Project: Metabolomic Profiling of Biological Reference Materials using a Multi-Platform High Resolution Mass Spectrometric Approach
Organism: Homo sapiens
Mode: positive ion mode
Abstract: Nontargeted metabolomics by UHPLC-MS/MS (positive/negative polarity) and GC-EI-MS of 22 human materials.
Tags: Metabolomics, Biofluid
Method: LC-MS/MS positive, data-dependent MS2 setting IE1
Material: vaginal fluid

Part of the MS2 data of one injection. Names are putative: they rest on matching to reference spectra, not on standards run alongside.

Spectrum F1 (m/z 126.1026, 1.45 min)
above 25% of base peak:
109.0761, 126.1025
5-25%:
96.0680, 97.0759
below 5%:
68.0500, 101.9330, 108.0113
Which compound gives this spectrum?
The ion is C6H12N3+.

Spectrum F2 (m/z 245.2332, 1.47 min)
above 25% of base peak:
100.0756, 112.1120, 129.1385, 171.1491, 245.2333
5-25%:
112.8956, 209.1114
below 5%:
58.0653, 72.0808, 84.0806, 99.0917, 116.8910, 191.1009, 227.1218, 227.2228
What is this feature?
Level 2: N1-acetylspermine | C12H28N4O | [M+H]+ | N(CCCN)CCCCNCCCN=C(C)O

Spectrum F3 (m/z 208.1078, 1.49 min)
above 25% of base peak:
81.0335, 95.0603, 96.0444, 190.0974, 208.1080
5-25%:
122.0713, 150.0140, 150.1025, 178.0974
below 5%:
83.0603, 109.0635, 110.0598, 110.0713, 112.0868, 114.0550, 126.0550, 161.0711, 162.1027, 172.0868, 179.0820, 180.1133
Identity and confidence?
The ion is C10H14N3O2+.

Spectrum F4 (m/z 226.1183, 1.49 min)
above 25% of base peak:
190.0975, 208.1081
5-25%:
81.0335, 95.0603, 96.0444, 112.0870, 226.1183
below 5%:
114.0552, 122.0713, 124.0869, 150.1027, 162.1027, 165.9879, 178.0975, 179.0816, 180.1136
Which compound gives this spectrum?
C10H16N3O3+; most likely C10H15N3O3 as [M+H]+. No structure assigned.

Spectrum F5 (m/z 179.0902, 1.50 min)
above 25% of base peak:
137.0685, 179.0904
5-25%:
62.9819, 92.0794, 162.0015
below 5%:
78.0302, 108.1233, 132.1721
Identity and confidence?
The ion is C6H12N4NaO+. Another ion of the same compound would help confirm this.

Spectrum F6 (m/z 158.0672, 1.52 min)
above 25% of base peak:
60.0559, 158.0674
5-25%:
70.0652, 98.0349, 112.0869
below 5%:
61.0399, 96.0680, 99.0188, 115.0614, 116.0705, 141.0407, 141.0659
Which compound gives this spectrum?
C4H8N5O2+; most likely C4H7N5O2 as [M+H]+. No structure assigned.
Chance of each structure for C4H7N5O2 [M+H]+: 24% 5-guanidinohydantoin, N=C(N)NC1NC(=O)NC1=O | 5% (2-amino-5-oxo-1,4-dihydroimidazol-4-yl)urea, NC(=O)NC1N=C(N)NC1=O | 71% something else

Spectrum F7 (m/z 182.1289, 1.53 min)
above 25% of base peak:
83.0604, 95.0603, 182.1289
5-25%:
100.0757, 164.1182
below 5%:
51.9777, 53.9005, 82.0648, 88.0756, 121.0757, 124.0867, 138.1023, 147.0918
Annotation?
C9H16N3O+; most likely C9H15N3O as [M+H]+. No structure assigned.

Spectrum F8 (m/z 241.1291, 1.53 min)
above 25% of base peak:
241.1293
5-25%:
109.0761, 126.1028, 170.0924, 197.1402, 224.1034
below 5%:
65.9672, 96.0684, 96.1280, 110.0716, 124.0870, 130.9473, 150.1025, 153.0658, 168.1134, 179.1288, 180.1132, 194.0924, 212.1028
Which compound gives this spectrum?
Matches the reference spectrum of Anserine. Formula C10H16N4O3, ion [M+H]+, structure Cn1cncc1CC(N=C(O)CCN)C(=O)O.

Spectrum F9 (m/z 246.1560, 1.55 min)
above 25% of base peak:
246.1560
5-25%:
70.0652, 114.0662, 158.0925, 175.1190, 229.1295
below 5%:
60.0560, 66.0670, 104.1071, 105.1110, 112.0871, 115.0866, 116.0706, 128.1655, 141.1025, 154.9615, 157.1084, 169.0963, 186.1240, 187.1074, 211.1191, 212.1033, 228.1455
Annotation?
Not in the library, but it fragments like 2-(2-amino-5-carbamimidamidopentanamido)-3-methylpentanoic acid (CCC(C)C(NC(=O)C(N)CCCN=C(N)N)C(=O)O) offset by -42.0470 = -C3H6. So [M+H]+ of C9H19N5O3. The formula is firmer than the structure.

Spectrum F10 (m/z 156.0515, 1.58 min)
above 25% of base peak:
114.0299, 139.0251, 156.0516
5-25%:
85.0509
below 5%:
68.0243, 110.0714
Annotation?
C4H6N5O2+; most likely C4H5N5O2 as [M+H]+. No structure assigned.
Chance of each structure for C4H5N5O2 [M+H]+: 35% 2-(4,5-dioxo-1H-imidazol-2-yl)guanidine, NC(N)=NC1=NC(=O)C(=O)N1 | 12% 1-(2,5-dioxoimidazolidin-4-ylidene)guanidine, N=C(N)N=C1NC(=O)NC1=O | 6% 2,4-diamino-5-nitroso-1H-pyrimidin-6-one, Nc1nc(N)c(N=O)c(=O)[nH]1 | 47% something else

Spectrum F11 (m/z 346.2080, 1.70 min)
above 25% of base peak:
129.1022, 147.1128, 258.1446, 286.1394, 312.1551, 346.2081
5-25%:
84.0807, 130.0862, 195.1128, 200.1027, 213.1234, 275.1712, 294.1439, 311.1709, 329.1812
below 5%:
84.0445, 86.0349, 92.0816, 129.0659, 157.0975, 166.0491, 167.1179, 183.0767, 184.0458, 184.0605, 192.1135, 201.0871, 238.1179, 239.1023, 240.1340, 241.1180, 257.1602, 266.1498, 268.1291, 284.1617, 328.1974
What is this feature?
C14H28N5O5+; most likely C14H27N5O5 as [M+H]+. No structure assigned. Likely class: Polypeptides.
Chance of each structure for C14H27N5O5 [M+H]+: 9% CC(N)C(=O)NC(CCC(=O)NC(CCCCN)C(=O)O)C(N)=O (in silico) | 6% alanylglutaminyllysine, CC(N)C(=O)NC(CCC(N)=O)C(=O)NC(CCCCN)C(=O)O | 85% something else

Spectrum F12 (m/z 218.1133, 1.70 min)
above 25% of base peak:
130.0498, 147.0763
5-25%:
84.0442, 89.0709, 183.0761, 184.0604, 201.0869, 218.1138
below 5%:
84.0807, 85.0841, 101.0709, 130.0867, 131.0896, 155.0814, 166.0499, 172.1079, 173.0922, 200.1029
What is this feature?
Level 2: Alanyl-l-glutamine | C8H15N3O4 | [M+H]+ | CC(N)C(=O)NC(CCC(N)=O)C(=O)O
